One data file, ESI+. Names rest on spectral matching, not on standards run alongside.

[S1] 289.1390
- VS (over 60%): 289.1396 [C12H21N2O6+ precursor]
- M (5 to 25%): 60.0449 [C2H6NO+] 70.0655 [C4H8N+] 72.0811 [C4H10N+] 84.0810 [C5H10N+] 86.0602 [C4H8NO+] 86.0966 [C5H12N+] 100.0756 [C5H10NO+ (C7H11NO5 lost)] 116.0707 [C5H10NO2+ (C7H11NO4 lost)] 129.1024 [C6H13N2O+ (C6H8O5 lost)] 130.0863 [C6H12NO2+ (C6H9NO4 lost)] 143.1181 [C7H15N2O+ (C5H6O5 lost)] 157.1337 [C8H17N2O+ (C4H4O5 lost)] 159.0770 [C6H11N2O3+ (C6H10O3 lost)] 173.1290 [C8H17N2O2+ (C4H4O4 lost)] 175.0869 [C10H11N2O+ (C2H10O5 lost)] 177.0873 [C6H13N2O4+ (C6H8O2 lost)] 189.1027 [C11H13N2O+ (CH8O5 lost)] 198.0758 [C9H12NO4+ (C3H9NO2 lost)] 201.1235 [C9H17N2O3+ (C3H4O3 lost)] 208.0968 [C11H14NO3+ (CH7NO3 lost)] 217.0983 [C12H13N2O2+ (H8O4 lost)] 235.1075 [C12H15N2O3+ (3 H2O lost)] 236.0921 [C12H14NO4+ (2 H2O + NH3 lost)] 253.1186 [C12H17N2O4+ (2 H2O lost)] 254.1017 [C12H16NO5+ (H2O + NH3 lost)] 271.1287 [C12H19N2O5+ (H2O lost)] 272.1158
ID: Tentative composition C12H21N2O6+. Confidence 0.78. Eluted at 0.4 min.

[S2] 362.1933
- VS (over 60%): 86.0966 [C5H12N+] 152.0571
- S (25 to 60%): 84.0811 [C5H10N+] 120.0657 [C4H10NO3+] 136.0619 187.1444 [C9H19N2O2+ (C6H9NO5 lost)] 197.1286 [C10H17N2O2+ (C5H11NO5 lost)] 201.1235 [C9H17N2O3+ (C6H11NO4 lost)] 215.1395 [C10H19N2O3+ (C5H9NO4 lost)]
- M (5 to 25%): 56.0501 [C3H6N+] 70.0655 [C4H8N+] 72.0811 [C4H10N+] 74.0604 [C3H8NO+] 81.0336 [C5H5O+] 84.0447 [C4H6NO+] 101.0712 [C4H9N2O+] 102.0552 [C4H8NO2+] 116.0706 [C5H10NO2+] 118.0864 [C5H12NO2+] 129.0658 [C5H9N2O2+] 129.1024 [C6H13N2O+] 142.1230 [C8H16NO+] 148.0605 [C5H10NO4+] 156.1022 [C8H14NO2+] 222.0766 229.1191 [C10H17N2O4+ (C5H11NO3 lost)] 231.0983 [C9H15N2O5+ (C6H13NO2 lost)] 249.1087 [C9H17N2O6+ (C6H11NO lost)]
ID: C15H28N3O7+; most likely C15H27N3O7 as [M+H]+. No structure assigned. Confidence 0.95. Eluted at 0.5 min.
Structure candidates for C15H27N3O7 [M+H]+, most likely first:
12% Leu-Thr-Glu, CC(C)CC(N)C(=O)NC(C(=O)NC(CCC(=O)O)C(=O)O)C(C)O
9% Ile-Thr-Glu, CCC(C)C(N)C(=O)NC(C(=O)NC(CCC(=O)O)C(=O)O)C(C)O
79% not listed

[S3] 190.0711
- VS (over 60%): 130.0500 [C5H8NO3+ (C2H4O2 lost)]
- S (25 to 60%): 84.0446 [C4H6NO+ (C3H6O4 lost)]
- M (5 to 25%): 84.0809 [C5H10N+ (C2H2O5 lost)] 102.0551 [C4H8NO2+ (C3H4O3 lost)] 126.0915 144.1021 148.0605 [C5H10NO4+ (C2H2O lost)]
- W (up to 5%): 130.0863 144.0657 [C6H10NO3+ (CH2O2 lost)]
ID: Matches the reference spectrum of N-acetyl-dl-glutamic acid. Formula C7H11NO5, ion [M+H]+, structure CC(=O)NC(CCC(=O)O)C(=O)O. Eluted at 0.3 min.

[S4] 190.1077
- VS (over 60%): 130.0501 [C5H8NO3+ (C3H8O lost)]
- S (25 to 60%): 84.0446 [C4H6NO+ (C4H10O3 lost)] 144.1021 [C7H14NO2+ (CH2O2 lost)]
- M (5 to 25%): 60.0449 [C2H6NO+ (C6H10O3 lost)] 72.0812 [C4H10N+ (C4H6O4 lost)] 84.0810 [C5H10N+ (C3H6O4 lost)] 85.0650 [C5H9O+ (C3H7NO3 lost)] 86.0966 [C5H12N+ (C3H4O4 lost)] 88.0395 [C3H6NO2+ (C5H10O2 lost)] 102.0551 [C4H8NO2+ (C4H8O2 lost)] 102.0915 [C5H12NO+ (C3H4O3 lost)] 130.0864 [C6H12NO2+ (C2H4O2 lost)] 148.0606 [C5H10NO4+ (C3H6 lost)] 148.0970 [C6H14NO3+ (C2H2O lost)] 154.0866 [C8H12NO2+ (2 H2O lost)] 172.0972 [C8H14NO3+ (H2O lost)]
- W (up to 5%): 98.0966 105.9632 126.0916 128.9508 146.9614 190.1082 [C8H16NO4+ precursor]
ID: Composition C8H16NO4+; not identified further. Confidence 1.00. Eluted at 0.4 min.

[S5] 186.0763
- VS (over 60%): 128.0708 [C6H10NO2+ (C2H2O2 lost)] 140.0708 [C7H10NO2+ (CH2O2 lost)]
- M (5 to 25%): 70.0655 [C4H8N+ (C4H4O4 lost)] 72.0812 [C4H10N+ (C4H2O4 lost)] 82.0653 [C5H8N+ (C3H4O4 lost)] 84.0446 [C4H6NO+ (C4H6O3 lost)] 84.0810 [C5H10N+ (C3H2O4 lost)] 86.0966 [C5H12N+ (C3O4 lost)] 95.0605 96.0446 [C5H6NO+ (C3H6O3 lost)] 98.0602 [C5H8NO+ (C3H4O3 lost)] 112.0758 [C6H10NO+ (C2H2O3 lost)] 114.0663 126.0551 [C6H8NO2+ (C2H4O2 lost)] 128.9510 129.1026 130.0501 [C5H8NO3+ (C3H4O lost)] 130.0866 [C6H12NO2+ (C2O2 lost)] 138.0550 [C7H8NO2+ (CH4O2 lost)] 140.1070 144.0656 [C6H10NO3+ (C2H2O lost)] 146.9616 167.0540 168.0660 [C8H10NO3+ (H2O lost)] 186.0744 [C8H12NO4+ precursor]
- W (up to 5%): 84.9599 112.9999 167.0815
ID: Composition C8H12NO4+; not identified further. Confidence 1.00. Eluted at 0.4 min.

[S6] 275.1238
- VS (over 60%): 70.0655 [C4H8N+] 112.0758 [C6H10NO+ (C5H9NO5 lost)]
- M (5 to 25%): 72.0812 [C4H10N+] 74.0603 [C3H8NO+] 84.0447 [C4H6NO+ (C7H13NO5 lost)] 84.0810 [C5H10N+ (C6H9NO6 lost)] 86.0966 [C5H12N+ (C6H7NO6 lost)] 115.0867 [C5H11N2O+ (C6H8O5 lost)] 126.0551 [C6H8NO2+ (C5H11NO4 lost)] 129.1022 [C6H13N2O+ (C5H6O5 lost)] 130.0864 [C6H12NO2+ (C5H7NO4 lost)] 131.0818 [C5H11N2O2+ (C6H8O4 lost)] 138.0552 [C7H8NO2+ (C4H11NO4 lost)] 139.0392 [C7H7O3+ (C4H12N2O3 lost)] 143.1181 [C7H15N2O+ (C4H4O5 lost)] 157.0497 [C7H9O4+ (C4H10N2O2 lost)] 159.0282 [C6H7O5+ (C5H12N2O lost)] 159.0768 [C6H11N2O3+ (C5H8O3 lost)] 163.0392 [C9H7O3+ (C2H12N2O3 lost)] 172.9529 175.1077 [C7H15N2O3+ (C4H4O3 lost)] 181.0502 [C9H9O4+ (C2H10N2O2 lost)] 193.0499 [C10H9O4+ (CH10N2O2 lost)] 197.0922 [C9H13N2O3+ (C2H6O3 lost)] 211.0596 [C10H11O5+ (CH8N2O lost)] 229.0708 [C10H13O6+ (CH6N2 lost)] 230.1386 257.0663
ID: C11H19N2O6+; most likely C11H18N2O6 as [M+H]+. No structure assigned. Likely class: Carboxylic acids and derivatives. Confidence 0.97. Eluted at 0.4 min.
Structure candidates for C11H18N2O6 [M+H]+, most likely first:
11% CC(=O)NCCCC(NC(=O)CCC(=O)O)C(=O)O (in silico)
6% CC(=O)NC(CCCNC(=O)CCC(=O)O)C(=O)O (in silico)
83% not listed

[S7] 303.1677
- VS (over 60%): 86.0966 [C5H12N+] 133.0609 [C4H9N2O3+ (C8H14N2O2 lost)] 143.1181 [C7H15N2O+ (C5H8N2O4 lost)]
- S (25 to 60%): 72.0811 [C4H10N+] 84.0809 [C5H10N+] 114.0664 [C4H8N3O+ (C8H15NO4 lost)]
- M (5 to 25%): 70.0655 [C4H8N+] 75.0556 [C2H7N2O+] 84.0445 [C4H6NO+] 87.0555 [C3H7N2O+] 88.0393 [C3H6NO2+] 100.0759 [C5H10NO+] 102.0551 [C4H8NO2+] 110.0714 [C5H8N3+ (C7H15NO5 lost)] 116.0707 118.0864 [C5H12NO2+ (C7H11N3O3 lost)] 128.0711 [C6H10NO2+ (C6H13N3O3 lost)] 129.1024 [C6H13N2O+ (C6H10N2O4 lost)] 130.0868 [C6H12NO2+ (C6H11N3O3 lost)] 141.0659 [C6H9N2O2+ (C6H14N2O3 lost)] 158.0928 [C6H12N3O2+ (C6H11NO3 lost)] 159.0766 [C6H11N2O3+ (C6H12N2O2 lost)] 171.1131 [C8H15N2O2+ (C4H8N2O3 lost)] 187.0713 [C7H11N2O4+ (C5H12N2O lost)] 187.1072 [C8H15N2O3+ (C4H8N2O2 lost)] 203.1031 [C8H15N2O4+ (C4H8N2O lost)] 285.1449
- W (up to 5%): 147.1131 [C6H15N2O2+ (C6H8N2O3 lost)]
ID: C12H23N4O5+; most likely C12H22N4O5 as [M+H]+. No structure assigned. Likely class: Polypeptides. Confidence 0.97. Eluted at 0.4 min.

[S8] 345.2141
- VS (over 60%): 72.0811 [C4H10N+] 86.0966 [C5H12N+] 185.1652 [C10H21N2O+ (C5H8N2O4 lost)]
- S (25 to 60%): 70.0655 [C4H8N+] 84.0810 [C5H10N+] 133.0609 [C4H9N2O3+] 136.0620 213.1602 [C11H21N2O2+ (C4H8N2O3 lost)]
- M (5 to 25%): 74.0604 [C3H8NO+] 81.0338 [C5H5O+] 84.0446 [C4H6NO+] 87.0554 [C3H7N2O+] 110.0711 [C5H8N3+] 114.0661 [C4H8N3O+] 116.0709 [C5H10NO2+] 120.0807 [C8H10N+] 128.0708 [C6H10NO2+] 129.1025 [C6H13N2O+] 130.0864 [C6H12NO2+] 152.0568 156.0771 [C6H10N3O2+ (C9H19NO3 lost)] 166.0866 [C9H12NO2+ (C6H17N3O3 lost)] 181.0974 [C9H13N2O2+ (C6H16N2O3 lost)] 186.1688 245.1138 [C10H17N2O5+ (C5H12N2 lost)]
- W (up to 5%): 130.0502 [C5H8NO3+] 147.1130 [C6H15N2O2+ (C9H14N2O3 lost)] 281.1978 [C14H25N4O2+ (CH2O2 + H2O lost)]
ID: C15H29N4O5+; most likely C15H28N4O5 as [M+H]+. No structure assigned. Confidence 0.93. Eluted at 0.5 min.
Structure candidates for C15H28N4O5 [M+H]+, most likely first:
21% Val-Leu-Asn, CC(C)CC(NC(=O)C(N)C(C)C)C(=O)NC(CC(N)=O)C(=O)O
8% Val-Ile-Asn, CCC(C)C(NC(=O)C(N)C(C)C)C(=O)NC(CC(N)=O)C(=O)O
71% not listed

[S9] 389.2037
- VS (over 60%): 86.0966 [C5H12N+]
- S (25 to 60%): 84.0446 [C4H6NO+] 84.0810 [C5H10N+] 148.0609 [C5H10NO4+] 197.1285 [C10H17N2O2+ (C6H12N2O5 lost)] 215.1402 [C10H19N2O3+ (C6H10N2O4 lost)]
- M (5 to 25%): 70.0655 [C4H8N+] 72.0811 [C4H10N+] 83.0606 [C4H7N2+] 100.0758 [C5H10NO+] 102.0551 [C4H8NO2+] 110.0715 [C5H8N3+] 114.0663 [C4H8N3O+] 116.0706 [C5H10NO2+] 129.0658 [C5H9N2O2+] 129.1027 [C6H13N2O+] 130.0501 [C5H8NO3+] 130.0865 [C6H12NO2+] 147.1130 [C6H15N2O2+] 157.1337 [C8H17N2O+] 173.0918 [C7H13N2O3+] 187.0717 [C7H11N2O4+] 189.1242 [C8H17N2O3+] 196.1447 [C10H18N3O+ (C6H11NO6 lost)] 201.0871 [C8H13N2O4+ (C8H16N2O3 lost)] 214.1552 [C10H20N3O2+ (C6H9NO5 lost)]
- W (up to 5%): 118.0865 [C5H12NO2+] 243.1338 [C11H19N2O4+ (C5H10N2O3 lost)]
ID: C16H29N4O7+; most likely C16H28N4O7 as [M+H]+. No structure assigned. Confidence 0.96. Eluted at 0.5 min.

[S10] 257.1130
- VS (over 60%): 149.0712 [C8H9N2O+ (C3H8O4 lost)] 239.1032 [C11H15N2O4+ (H2O lost)] 257.1140 [C11H17N2O5+ precursor]
- S (25 to 60%): 70.0655 [C4H8N+ (C7H9NO5 lost)] 84.0810 [C5H10N+ (C6H7NO5 lost)] 124.0395 [C6H6NO2+ (C5H11NO3 lost)] 203.0819 [C11H11N2O2+ (3 H2O lost)] 221.0920 [C11H13N2O3+ (2 H2O lost)]
- M (5 to 25%): 72.0812 [C4H10N+ (C7H7NO5 lost)] 84.0446 [C4H6NO+ (C7H11NO4 lost)] 86.0965 [C5H12N+ (C6H5NO5 lost)] 98.0602 [C5H8NO+ (C6H9NO4 lost)] 110.0713 110.0966 [C7H12N+ (C4H5NO5 lost)] 114.0550 [C5H8NO2+ (C6H9NO3 lost)] 114.0662 121.0765 [C7H9N2+ (C4H8O5 lost)] 126.0549 [C6H8NO2+ (C5H9NO3 lost)] 152.0710 [C8H10NO2+ (C3H7NO3 lost)] 161.0707 [C9H9N2O+ (C2H8O4 lost)] 175.0868 [C10H11N2O+ (CH6O4 lost)] 179.0816 [C9H11N2O2+ (C2H6O3 lost)] 180.0663 [C9H10NO3+ (C2H7NO2 lost)] 191.0824 [C10H11N2O2+ (CH6O3 lost)] 197.0924 [C9H13N2O3+ (C2H4O2 lost)] 210.1129 222.0765 [C11H12NO4+ (H2O + NH3 lost)] 240.0511
ID: C11H17N2O5+; most likely C11H16N2O5 as [M+H]+. No structure assigned. Confidence 0.91. Eluted at 0.5 min.

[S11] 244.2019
- VS (over 60%): 100.0758 [C5H10NO+ (C7H16N2O lost)] 244.2020 [C12H26N3O2+ precursor]
- S (25 to 60%): 70.0655 [C4H8N+ (C8H18N2O2 lost)] 84.0810 [C5H10N+ (C7H16N2O2 lost)] 112.0506 [C4H6N3O+ (C8H20O lost)]
- M (5 to 25%): 72.0812 [C4H10N+ (C8H16N2O2 lost)] 84.0446 [C4H6NO+ (C8H20N2O lost)] 86.0966 [C5H12N+ (C7H14N2O2 lost)] 98.0600 [C5H8NO+ (C7H18N2O lost)] 99.0440 [C5H7O2+ (C7H19N3 lost)] 113.0347 [C4H5N2O2+ (C8H21N lost)] 114.0664 [C4H8N3O+ (C8H18O lost)] 114.0915 [C6H12NO+ (C6H14N2O lost)] 115.0868 [C5H11N2O+ (C7H15NO lost)] 116.0707 [C5H10NO2+ (C7H16N2 lost)] 117.0546 128.1071 [C7H14NO+ (C5H12N2O lost)] 129.1024 [C6H13N2O+ (C6H13NO lost)] 130.0862 [C6H12NO2+ (C6H14N2 lost)] 147.1129 [C6H15N2O2+ (C6H11N lost)] 152.0707 158.0925 [C6H12N3O2+ (C6H14 lost)] 175.1192 185.0920 186.1126 198.0759 226.0709 227.1753 [C12H23N2O2+ (NH3 lost)]
ID: C12H26N3O2+; most likely C12H25N3O2 as [M+H]+. No structure assigned. Confidence 0.91. Eluted at 0.4 min.
Structure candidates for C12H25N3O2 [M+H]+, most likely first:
6% CCC(=O)NCCCCNCCCNC(C)=O (in silico)
6% CC(=O)NCCCCCNCCCNC(C)=O (in silico)
88% not listed

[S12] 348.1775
- VS (over 60%): 86.0966 [C5H12N+] 187.1443 [C9H19N2O2+ (C5H7NO5 lost)]
- S (25 to 60%): 173.1288 [C8H17N2O2+ (C6H9NO5 lost)]
- M (5 to 25%): 70.0656 [C4H8N+] 72.0812 [C4H10N+] 74.0604 [C3H8NO+] 84.0446 [C4H6NO+] 84.0810 [C5H10N+] 87.0555 [C3H7N2O+] 88.0396 [C3H6NO2+] 101.0710 [C4H9N2O+] 102.0553 [C4H8NO2+] 106.0499 [C3H8NO3+] 114.0664 [C4H8N3O+] 118.0865 [C5H12NO2+] 129.1025 [C6H13N2O+] 130.0502 [C5H8NO3+] 130.0865 [C6H12NO2+] 136.0620 138.0553 [C7H8NO2+] 142.1230 [C8H16NO+] 143.1182 [C7H15N2O+] 148.0609 [C5H10NO4+] 200.1394 [C9H18N3O2+ (C5H8O5 lost)] 201.1238 [C9H17N2O3+ (C5H9NO4 lost)] 215.1393 [C10H19N2O3+ (C4H7NO4 lost)] 235.0929 [C8H15N2O6+ (C6H11NO lost)] 303.1093
ID: C14H26N3O7+; most likely C14H25N3O7 as [M+H]+. No structure assigned. Confidence 0.98. Eluted at 0.4 min.
Structure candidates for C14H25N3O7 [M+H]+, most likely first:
10% Ile-Thr-Asp, CCC(C)C(N)C(=O)NC(C(=O)NC(CC(=O)O)C(=O)O)C(C)O
7% Leu-Thr-Asp, CC(C)CC(N)C(=O)NC(C(=O)NC(CC(=O)O)C(=O)O)C(C)O
83% not listed

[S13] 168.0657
- VS (over 60%): 150.0552 [C8H8NO2+ (H2O lost)]
- S (25 to 60%): 84.9599 95.0605 168.0652 [C8H10NO3+ precursor]
- M (5 to 25%): 96.0445 [C5H6NO+ (C3H4O2 lost)] 102.9705 122.0592 [C7H8NO+ (CH2O2 lost)] 124.0396 [C6H6NO2+ (C2H4O lost)] 124.0870 126.0222 130.9821 138.0552 [C7H8NO2+ (CH2O lost)] 140.0343 [C6H6NO3+ (C2H4 lost)] 144.9976
- W (up to 5%): 94.0651 105.9631 120.9811 123.0553 126.0553 [C6H8NO2+ (C2H2O lost)] 132.0447 140.0716 150.0191 151.0607 152.0708
ID: Composition C8H10NO3+; not identified further. May be an in-source fragment. Confidence 0.97. Eluted at 0.4 min.

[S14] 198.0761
- VS (over 60%): 198.0754 [C9H12NO4+ precursor]
- S (25 to 60%): 152.0710 [C8H10NO2+ (CH2O2 lost)] 193.0021
- M (5 to 25%): 70.0655 [C4H8N+ (C5H4O4 lost)] 84.0810 [C5H10N+ (C4H2O4 lost)] 87.0443 [C4H7O2+ (C5H5NO2 lost)] 110.0603 [C6H8NO+ (C3H4O3 lost)] 110.0716 112.0395 [C5H6NO2+ (C4H6O2 lost)] 120.0811 [C8H10N+ (CH2O4 lost)] 124.0760 [C7H10NO+ (C2H2O3 lost)] 126.0549 [C6H8NO2+ (C3H4O2 lost)] 138.0551 [C7H8NO2+ (C2H4O2 lost)] 152.0824 170.0816 [C8H12NO3+ (CO lost)] 174.9918 179.0821 180.0645 180.0780
- W (up to 5%): 72.0813 86.0966 114.0665 134.0602 [C8H8NO+ (CH2O2 + H2O lost)] 136.0761 [C8H10NO+ (CH2O3 lost)] 138.0662 146.9968 154.0504 [C7H8NO3+ (C2H4O lost)] 181.0973
ID: Composition C9H12NO4+; not identified further. Confidence 0.98. Eluted at 0.4 min.

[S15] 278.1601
- VS (over 60%): 214.1441 [C11H20NO3+ (CH2O2 + H2O lost)]
- S (25 to 60%): 81.0337 [C5H5O+ (C7H19NO5 lost)] 84.0810 [C5H10N+ (C7H14O6 lost)] 145.0738 260.1494 [C12H22NO5+ (H2O lost)]
- M (5 to 25%): 70.0655 [C4H8N+] 72.0811 [C4H10N+] 84.0447 [C4H6NO+ (C8H18O5 lost)] 86.0603 [C4H8NO+ (C8H16O5 lost)] 86.0965 [C5H12N+ (C7H12O6 lost)] 88.0393 [C3H6NO2+ (C9H18O4 lost)] 104.0529 113.0711 114.0662 124.0392 [C6H6NO2+ (C6H18O4 lost)] 129.0547 [C6H9O3+ (C6H15NO3 lost)] 129.1022 130.0864 [C6H12NO2+ (C6H12O4 lost)] 148.0042 150.0583 159.0766 188.0931 224.1283 [C12H18NO3+ (3 H2O lost)] 232.0824 232.1544 [C11H22NO4+ (CH2O2 lost)] 260.0774 260.1046 278.1571 [C12H24NO6+ precursor]
ID: C12H24NO6+; most likely C12H23NO6 as [M+H]+. No structure assigned. Confidence 0.95. Eluted at 0.4 min.

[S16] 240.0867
- VS (over 60%): 140.0344 [C6H6NO3+ (C5H8O2 lost)]
- M (5 to 25%): 55.0548 [C4H7+ (C7H7NO5 lost)] 101.0599 [C5H9O2+ (C6H5NO3 lost)] 194.0813 [C10H12NO3+ (CH2O2 lost)] 224.0905 240.0867 [C11H14NO5+ precursor]
- W (up to 5%): 83.0494 [C5H7O+ (C6H7NO4 lost)] 84.0810 [C5H10N+ (C6H4O5 lost)] 112.0394 [C5H6NO2+ (C6H8O3 lost)] 136.0760
ID: C11H14NO5+; most likely C11H13NO5 as [M+H]+. No structure assigned. Confidence 0.98. Eluted at 0.4 min.

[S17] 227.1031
- VS (over 60%): 70.0655 [C4H8N+ (C6H7NO4 lost)] 209.0924 [C10H13N2O3+ (H2O lost)]
- S (25 to 60%): 84.0447 [C4H6NO+ (C6H9NO3 lost)] 84.0810 [C5H10N+ (C5H5NO4 lost)] 116.0706 [C5H10NO2+ (C5H5NO2 lost)] 181.0971 [C9H13N2O2+ (CH2O2 lost)] 192.0656 [C10H10NO3+ (H2O + NH3 lost)] 227.1040 [C10H15N2O4+ precursor]
- M (5 to 25%): 72.0812 [C4H10N+ (C6H5NO4 lost)] 82.0654 [C5H8N+ (C5H7NO4 lost)] 86.0967 [C5H12N+ (C5H3NO4 lost)] 108.0443 [C6H6NO+ (C4H9NO3 lost)] 110.0716 113.9638 124.0760 [C7H10NO+ (C3H5NO3 lost)] 126.0553 [C6H8NO2+ (C4H7NO2 lost)] 130.0866 [C6H12NO2+ (C4H3NO2 lost)] 138.0918 [C8H12NO+ (C2H3NO3 lost)] 150.0550 [C8H8NO2+ (C2H7NO2 lost)] 163.0870 [C9H11N2O+ (CH2O2 + H2O lost)] 164.0708 [C9H10NO2+ (CH5NO2 lost)] 166.0866 [C9H12NO2+ (CH3NO2 lost)] 168.0651 [C8H10NO3+ (C2H5NO lost)] 180.1026 181.9513 191.0822 [C10H11N2O2+ (2 H2O lost)] 208.0972 209.1292
ID: C10H15N2O4+; most likely C10H14N2O4 as [M+H]+. No structure assigned. Confidence 0.82. Eluted at 0.5 min.

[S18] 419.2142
- VS (over 60%): 86.0967 [C5H12N+]
- S (25 to 60%): 201.0877 [C8H13N2O4+]
- M (5 to 25%): 70.0656 [C4H8N+] 72.0811 [C4H10N+] 74.0604 [C3H8NO+] 84.0810 [C5H10N+] 102.0552 [C4H8NO2+] 110.0716 [C5H8N3+] 116.0709 [C5H10NO2+] 120.0808 [C8H10N+] 130.0862 [C6H12NO2+] 155.0818 [C7H11N2O2+] 173.0921 [C7H13N2O3+] 201.1241 [C9H17N2O3+] 219.1340 [C9H19N2O4+] 242.0994 [C6H16N3O7+ (C11H15NO lost)]
- W (up to 5%): 130.0502 136.0758 150.0552 215.1391
ID: C17H31N4O8+; most likely C17H30N4O8 as [M+H]+. No structure assigned. Likely class: Polypeptides. Confidence 0.94. Eluted at 0.5 min.

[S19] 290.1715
- VS (over 60%): 86.0966 [C5H12N+] 143.1182 [C7H15N2O+ (C5H9NO4 lost)]
- S (25 to 60%): 173.1289 [C8H17N2O2+ (C4H7NO3 lost)]
- M (5 to 25%): 60.0448 [C2H6NO+] 70.0655 [C4H8N+] 72.0812 [C4H10N+] 74.0604 [C3H8NO+] 75.0556 [C2H7N2O+] 84.0446 [C4H6NO+] 84.0811 [C5H10N+] 85.0286 [C4H5O2+] 100.0758 [C5H10NO+ (C7H14N2O4 lost)] 102.0552 [C4H8NO2+ (C8H16N2O3 lost)] 116.0709 [C5H10NO2+ (C7H14N2O3 lost)] 118.0863 [C5H12NO2+ (C7H12N2O3 lost)] 120.0658 [C4H10NO3+ (C8H14N2O2 lost)] 120.0810 [C8H10N+ (C4H14N2O5 lost)] 130.0866 [C6H12NO2+ (C6H12N2O3 lost)] 145.0974 [C6H13N2O2+ (C6H11NO3 lost)] 157.1339 [C8H17N2O+ (C4H7NO4 lost)] 171.1129 [C8H15N2O2+ (C4H9NO3 lost)] 173.0925 [C7H13N2O3+ (C5H11NO2 lost)] 177.0873 [C6H13N2O4+ (C6H11NO lost)] 187.1443 [C9H19N2O2+ (C3H5NO3 lost)] 198.1242 [C9H16N3O2+ (C3H8O3 lost)] 208.0963 [C11H14NO3+ (CH10N2O2 lost)] 272.1142 272.1602 [C12H22N3O4+ (H2O lost)]
ID: C12H24N3O5+; most likely C12H23N3O5 as [M+H]+. No structure assigned. Confidence 0.95. Eluted at 0.5 min.
Structure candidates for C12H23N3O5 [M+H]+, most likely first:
8% Gly-Thr-Ile, CCC(C)C(NC(=O)C(NC(=O)CN)C(C)O)C(=O)O
4% Ser-Ala-Ile, CCC(C)C(NC(=O)C(C)NC(=O)C(N)CO)C(=O)O
4% Gly-Ile-Thr, CCC(C)C(NC(=O)CN)C(=O)NC(C(=O)O)C(C)O
84% not listed

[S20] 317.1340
- VS (over 60%): 86.0966 [C5H12N+]
- S (25 to 60%): 70.0655 [C4H8N+] 72.0811 [C4H10N+] 84.0810 [C5H10N+] 130.0500 [C5H8NO3+ (C8H13NO4 lost)] 143.1181 [C7H15N2O+ (C6H6O6 lost)] 147.0766 [C5H11N2O3+ (C8H10O4 lost)] 157.1339 [C8H17N2O+ (C5H4O6 lost)] 180.0657 [C9H10NO3+ (C4H11NO4 lost)] 222.0766 [C11H12NO4+ (C2H9NO3 lost)] 239.1029 [C11H15N2O4+ (C2H6O3 lost)]
- M (5 to 25%): 84.0445 [C4H6NO+] 86.0602 [C4H8NO+] 97.0762 [C5H9N2+] 102.0914 [C5H12NO+] 114.0661 129.1022 [C6H13N2O+ (C7H8O6 lost)] 130.0864 [C6H12NO2+ (C7H9NO5 lost)] 133.0610 [C4H9N2O3+ (C9H12O4 lost)] 135.0442 [C8H7O2+ (C5H14N2O5 lost)] 137.0599 [C8H9O2+ (C5H12N2O5 lost)] 154.0865 [C8H12NO2+ (C5H9NO5 lost)] 181.0497 [C9H9O4+ (C4H12N2O3 lost)] 185.1291 [C9H17N2O2+ (C4H4O5 lost)] 195.1135 [C10H15N2O2+ (C3H6O5 lost)] 201.1239 [C9H17N2O3+ (C4H4O4 lost)] 221.0926 [C11H13N2O3+ (C2H8O4 lost)] 281.1132 [C13H17N2O5+ (2 H2O lost)]
ID: Tentative composition C13H21N2O7+. This ion alone may not settle the call. Confidence 0.84. Eluted at 0.4 min.

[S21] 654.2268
- VS (over 60%): 120.0445 [C7H6NO+]
- M (5 to 25%): 130.0500 [C5H8NO3+] 148.0605 [C5H10NO4+] 168.0658 [C8H10NO3+] 241.0822 [C10H13N2O5+] 259.0927 [C10H15N2O6+] 343.1139
- W (up to 5%): 84.0445 [C4H6NO+] 102.0551 [C4H8NO2+] 121.0481 195.0769 196.0605 [C9H10NO4+] 213.0872 214.0715 517.1777
ID: C27H36N5O14+; most likely C27H35N5O14 as [M+H]+. No structure assigned. Confidence 0.95. Eluted at 0.5 min.
Structure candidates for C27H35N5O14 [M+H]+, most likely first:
22% Nc1ccc(C(=O)NC(CCC(=O)NC(CCC(=O)NC(CCC(=O)NC(CCC(=O)O)C(=O)O)C(=O)O)C(=O)O)C(=O)O)cc1 (in silico)
78% not listed

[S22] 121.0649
- VS (over 60%): 121.0649 [C8H9O+ precursor]
- S (25 to 60%): 91.0543 [C7H7+ (CH2O lost)] 93.0700 [C7H9+ (CO lost)] 103.0543 [C8H7+ (H2O lost)]
- M (5 to 25%): 74.0603 95.0492 [C6H7O+ (C2H2 lost)]
- W (up to 5%): 56.0500 56.9653 84.9599 97.0077 102.0552 104.0576 105.0450 110.0181
ID: Composition C8H9O+; not identified further. Confidence 1.00. Eluted at 0.4 min.
